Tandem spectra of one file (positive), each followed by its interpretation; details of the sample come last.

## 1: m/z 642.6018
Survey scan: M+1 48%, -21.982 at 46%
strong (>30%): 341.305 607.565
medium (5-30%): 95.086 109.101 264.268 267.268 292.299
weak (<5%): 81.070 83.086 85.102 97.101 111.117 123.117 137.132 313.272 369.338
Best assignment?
Composition C39H80NO5+; not identified further. Likely class: Glycerolipids. It comes off at 14.8 min. Collision energy 25.
Peak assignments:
85.102: C6H13+
95.086: C7H11+
97.101: C7H13+
109.101: C8H13+
264.268: C18H34N+
267.268: C18H35O+
292.299: C20H38N+
341.305: C21H41O3+
607.565: C39H75O4+ (H2O + NH3 lost)

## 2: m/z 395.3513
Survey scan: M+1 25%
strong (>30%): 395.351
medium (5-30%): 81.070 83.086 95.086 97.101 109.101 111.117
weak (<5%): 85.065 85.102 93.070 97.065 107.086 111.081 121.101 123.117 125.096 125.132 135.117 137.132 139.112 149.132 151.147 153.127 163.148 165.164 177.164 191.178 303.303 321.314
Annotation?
Composition C25H47O3+; not identified further. Likely class: Glycerolipids. It comes off at 14.8 min. Collision energy 25.
Peak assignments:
81.070: C6H9+
83.086: C6H11+
85.065: C5H9O+
85.102: C6H13+
93.070: C7H9+
95.086: C7H11+
97.065: C6H9O+
97.101: C7H13+
107.086: C8H11+
109.101: C8H13+
111.081: C7H11O+
111.117: C8H15+
121.101: C9H13+
123.117: C9H15+
125.096: C8H13O+
125.132: C9H17+
135.117: C10H15+
137.132: C10H17+
139.112: C9H15O+
149.132: C11H17+
153.127: C10H17O+
163.148: C12H19+
165.164: C12H21+
177.164: C13H21+
321.314: C22H41O+ (C3H6O2 lost)
395.351: precursor

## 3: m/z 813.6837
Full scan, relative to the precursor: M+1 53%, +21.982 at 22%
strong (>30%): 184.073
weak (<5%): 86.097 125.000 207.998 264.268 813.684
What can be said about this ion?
Fragments are those of a sphingomyelin. Mass fits SM 42:2;O2, C47H93N2O6P, as [M+H]+. It comes off at 14.8 min. Collision energy 25.
Peak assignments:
184.073: C5H15NO4P+
813.684: precursor

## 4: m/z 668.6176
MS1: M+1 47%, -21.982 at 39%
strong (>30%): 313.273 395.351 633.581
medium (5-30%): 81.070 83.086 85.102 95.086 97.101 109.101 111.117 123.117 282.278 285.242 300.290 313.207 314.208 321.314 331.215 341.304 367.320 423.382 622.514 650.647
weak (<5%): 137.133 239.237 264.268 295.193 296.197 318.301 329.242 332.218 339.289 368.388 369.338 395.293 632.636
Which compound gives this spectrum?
Head-group and chain ions give diacylglycerol: DG 16:0_22:1, C41H78O5, [M+NH4]+. It comes off at 14.8 min. Collision energy 25.
Peak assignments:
81.070: C6H9+
83.086: C6H11+
85.102: C6H13+
95.086: C7H11+
97.101: C7H13+
109.101: C8H13+
111.117: C8H15+
123.117: C9H15+
264.268: C18H34N+
285.242: C17H33O3+
300.290: C18H38NO2+
318.301: C18H40NO3+
367.320: C23H43O3+
395.351: C25H47O3+
423.382: C27H51O3+
633.581: C41H77O4+ (H2O + NH3 lost)

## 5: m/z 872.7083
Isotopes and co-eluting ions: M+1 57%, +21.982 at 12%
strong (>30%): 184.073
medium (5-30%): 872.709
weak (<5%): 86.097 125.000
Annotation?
Likely formula C50H98NO8P ([M+H]+, ion C50H99NO8P+). Likely class: Glycerophospholipids. It comes off at 14.8 min. Collision energy 25.
Peak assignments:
184.073: C5H15NO4P+
872.709: precursor

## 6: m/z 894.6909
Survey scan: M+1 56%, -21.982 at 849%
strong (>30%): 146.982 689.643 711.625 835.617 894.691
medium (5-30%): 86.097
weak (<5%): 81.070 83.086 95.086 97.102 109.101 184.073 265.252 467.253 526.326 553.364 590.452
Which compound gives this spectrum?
Lipid PC 42:1 (C50H98NO8P, [M+Na]+); chains and positions are not fixed. Another ion of the same compound would help confirm this. It comes off at 14.8 min. Collision energy 25.
Peak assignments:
86.097: C5H12N+
146.982: C2H5NaO4P+
711.625: C45H84NaO4+
835.617: C47H89NaO8P+ (C3H9N lost)
894.691: precursor

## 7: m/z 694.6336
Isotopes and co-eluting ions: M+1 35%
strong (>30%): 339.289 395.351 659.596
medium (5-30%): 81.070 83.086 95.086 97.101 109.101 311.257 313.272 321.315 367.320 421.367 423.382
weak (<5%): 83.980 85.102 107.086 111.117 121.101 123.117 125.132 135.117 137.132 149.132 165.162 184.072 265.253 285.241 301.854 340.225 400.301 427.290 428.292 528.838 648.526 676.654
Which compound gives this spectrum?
Fragments are those of a diacylglycerol. Mass fits DG 18:1_22:1, C43H80O5, as [M+NH4]+. It comes off at 14.8 min. Collision energy 25.
Peak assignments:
81.070: C6H9+
83.086: C6H11+
95.086: C7H11+
97.101: C7H13+
109.101: C8H13+
111.117: C8H15+
121.101: C9H13+
265.253: C18H33O+
321.315: C22H41O+
339.289: C21H39O3+
367.320: C23H43O3+
395.351: C25H47O3+
421.367: C27H49O3+
659.596: C43H79O4+ (H2O + NH3 lost)

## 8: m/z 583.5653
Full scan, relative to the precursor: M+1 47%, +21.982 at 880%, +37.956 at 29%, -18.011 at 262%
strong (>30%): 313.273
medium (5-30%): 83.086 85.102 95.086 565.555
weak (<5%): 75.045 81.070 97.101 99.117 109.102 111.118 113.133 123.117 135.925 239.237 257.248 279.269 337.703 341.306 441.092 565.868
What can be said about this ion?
Composition C37H75O4+; not identified further. Likely class: Glycerolipids. It comes off at 14.8 min. Collision energy 25.
Peak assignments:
75.045: C3H7O2+
83.086: C6H11+
85.102: C6H13+
95.086: C7H11+
97.101: C7H13+
313.273: C19H37O3+
565.555: C37H73O3+ (H2O lost)

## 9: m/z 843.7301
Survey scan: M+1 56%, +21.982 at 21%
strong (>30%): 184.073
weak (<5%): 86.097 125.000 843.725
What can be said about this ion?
Composition C49H100N2O6P+; not identified further. It comes off at 14.8 min. Collision energy 25.
Peak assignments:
184.073: C5H15NO4P+
843.725: precursor

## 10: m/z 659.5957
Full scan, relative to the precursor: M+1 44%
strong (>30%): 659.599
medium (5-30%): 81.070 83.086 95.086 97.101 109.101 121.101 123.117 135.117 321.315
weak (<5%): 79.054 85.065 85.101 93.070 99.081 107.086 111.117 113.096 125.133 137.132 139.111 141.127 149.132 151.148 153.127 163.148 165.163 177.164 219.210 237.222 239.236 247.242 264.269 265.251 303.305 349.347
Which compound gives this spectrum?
Composition C43H79O4+; not identified further. Likely class: Glycerolipids. It comes off at 14.8 min. Collision energy 25.
Peak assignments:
79.054: C6H7+
81.070: C6H9+
83.086: C6H11+
85.065: C5H9O+
85.101: C6H13+
93.070: C7H9+
95.086: C7H11+
97.101: C7H13+
99.081: C6H11O+
107.086: C8H11+
109.101: C8H13+
111.117: C8H15+
113.096: C7H13O+
121.101: C9H13+
123.117: C9H15+
125.133: C9H17+
135.117: C10H15+
137.132: C10H17+
139.111: C9H15O+
141.127: C9H17O+
149.132: C11H17+
151.148: C11H19+
153.127: C10H17O+
163.148: C12H19+
165.163: C12H21+
177.164: C13H21+
237.222: C16H29O+
247.242: C18H31+
303.305: C22H39+
321.315: C22H41O+
349.347: C24H45O+
659.599: precursor

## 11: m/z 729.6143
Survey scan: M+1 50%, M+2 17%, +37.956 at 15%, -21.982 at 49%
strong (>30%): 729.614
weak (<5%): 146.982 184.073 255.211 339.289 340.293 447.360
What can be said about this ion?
No confident match or formula. It comes off at 14.9 min. Collision energy 25.

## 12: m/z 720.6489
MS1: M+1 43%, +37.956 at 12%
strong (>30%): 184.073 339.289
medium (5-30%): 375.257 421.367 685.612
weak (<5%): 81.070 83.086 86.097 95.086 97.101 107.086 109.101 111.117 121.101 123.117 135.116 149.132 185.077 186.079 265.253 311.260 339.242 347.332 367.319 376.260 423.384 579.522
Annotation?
DG 18:1_24:2, C45H82O5, [M+NH4]+; diacylglycerol by its class-specific fragments. Chain lengths come from the fragments; sn-positions and double-bond positions are open. It comes off at 14.9 min. Collision energy 25.
Peak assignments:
95.086: C7H11+
339.289: C21H39O3+
421.367: C27H49O3+
685.612: C45H81O4+ (H2O + NH3 lost)

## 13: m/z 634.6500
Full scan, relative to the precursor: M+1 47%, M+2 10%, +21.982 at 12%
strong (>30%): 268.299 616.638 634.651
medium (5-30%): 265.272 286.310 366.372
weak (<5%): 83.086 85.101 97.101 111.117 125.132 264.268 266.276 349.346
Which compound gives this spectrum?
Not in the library, but it fragments like Cer 42:1;O2 offset by -15.9949 = -O. That gives C42H83NO2 ([M+H]+). Most simply one oxygen fewer (a deoxy form), position undetermined. Treat the relationship as a lead only. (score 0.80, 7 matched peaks). It comes off at 14.9 min. Collision energy 25.
Peak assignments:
97.101: C7H13+
111.117: C8H15+
268.299: C18H38N+
286.310: C18H40NO+
349.346: C24H45O+
366.372: C24H48NO+
616.638: C42H82NO+ (H2O lost)
634.651: precursor

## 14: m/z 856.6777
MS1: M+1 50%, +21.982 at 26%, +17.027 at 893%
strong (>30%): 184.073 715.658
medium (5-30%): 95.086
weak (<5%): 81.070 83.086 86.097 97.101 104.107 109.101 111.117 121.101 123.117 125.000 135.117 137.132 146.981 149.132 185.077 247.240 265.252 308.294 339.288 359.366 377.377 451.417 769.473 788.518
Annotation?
Composition C49H95NO8P+; not identified further. Likely class: Glycerophospholipids. It comes off at 15.0 min. Collision energy 25.
Peak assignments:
86.097: C5H12N+
95.086: C7H11+
97.101: C7H13+
184.073: C5H15NO4P+
715.658: C47H87O4+

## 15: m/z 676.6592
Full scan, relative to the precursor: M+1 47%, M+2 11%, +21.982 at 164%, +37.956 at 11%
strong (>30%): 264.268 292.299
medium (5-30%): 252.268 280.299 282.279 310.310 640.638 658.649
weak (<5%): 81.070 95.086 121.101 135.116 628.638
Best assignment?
[M+H]+ of Cer 44:2;O2, C44H85NO3 (rule-based lipid annotation). It comes off at 15.0 min. Collision energy 25.
Peak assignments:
252.268: C17H34N+
264.268: C18H34N+
280.299: C19H38N+
282.279: C18H36NO+
292.299: C20H38N+
640.638: C44H82NO+ (2 H2O lost)
658.649: C44H84NO2+ (H2O lost)

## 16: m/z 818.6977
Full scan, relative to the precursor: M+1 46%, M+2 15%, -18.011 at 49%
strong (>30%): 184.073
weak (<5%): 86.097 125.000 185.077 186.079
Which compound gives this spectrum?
[M+H]+ of PC O-39:0, C47H96NO7P (rule-based lipid annotation). It comes off at 15.0 min. Collision energy 25.
Peak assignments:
184.073: C5H15NO4P+

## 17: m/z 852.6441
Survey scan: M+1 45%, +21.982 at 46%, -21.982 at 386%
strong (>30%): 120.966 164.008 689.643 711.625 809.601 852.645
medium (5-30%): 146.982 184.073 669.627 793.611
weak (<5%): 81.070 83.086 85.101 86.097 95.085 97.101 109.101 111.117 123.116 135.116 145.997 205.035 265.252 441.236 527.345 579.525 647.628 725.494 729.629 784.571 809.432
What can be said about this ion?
Composition C47H92NNaO8P+; not identified further. Likely class: Glycerophospholipids. It comes off at 15.0 min. Collision energy 25.
Peak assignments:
86.097: C5H12N+
146.982: C2H5NaO4P+
164.008: C2H8NNaO4P+
711.625: C45H84NaO4+
809.601: C45H87NaO8P+ (C2H5N lost)
852.645: precursor

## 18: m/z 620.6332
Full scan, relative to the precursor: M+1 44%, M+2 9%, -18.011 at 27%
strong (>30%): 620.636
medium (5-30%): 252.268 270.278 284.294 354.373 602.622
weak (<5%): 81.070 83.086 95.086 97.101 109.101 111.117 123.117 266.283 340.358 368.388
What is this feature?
Likely formula C41H83NO3 ([M+H-H2O]+, ion C41H82NO2+). Likely class: Sphingolipids. It comes off at 15.0 min. Collision energy 25.
Peak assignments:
81.070: C6H9+
83.086: C6H11+
95.086: C7H11+
97.101: C7H13+
109.101: C8H13+
252.268: C17H34N+
270.278: C17H36NO+
354.373: C23H48NO+
602.622: C41H80NO+ (H2O lost)
620.636: precursor

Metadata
Sample origin: Homo sapiens
Acquired on: ABI Sciex 6600 TripleTOF
Genotype: circLARP2 knockout
Material: Cultured cells
Strain: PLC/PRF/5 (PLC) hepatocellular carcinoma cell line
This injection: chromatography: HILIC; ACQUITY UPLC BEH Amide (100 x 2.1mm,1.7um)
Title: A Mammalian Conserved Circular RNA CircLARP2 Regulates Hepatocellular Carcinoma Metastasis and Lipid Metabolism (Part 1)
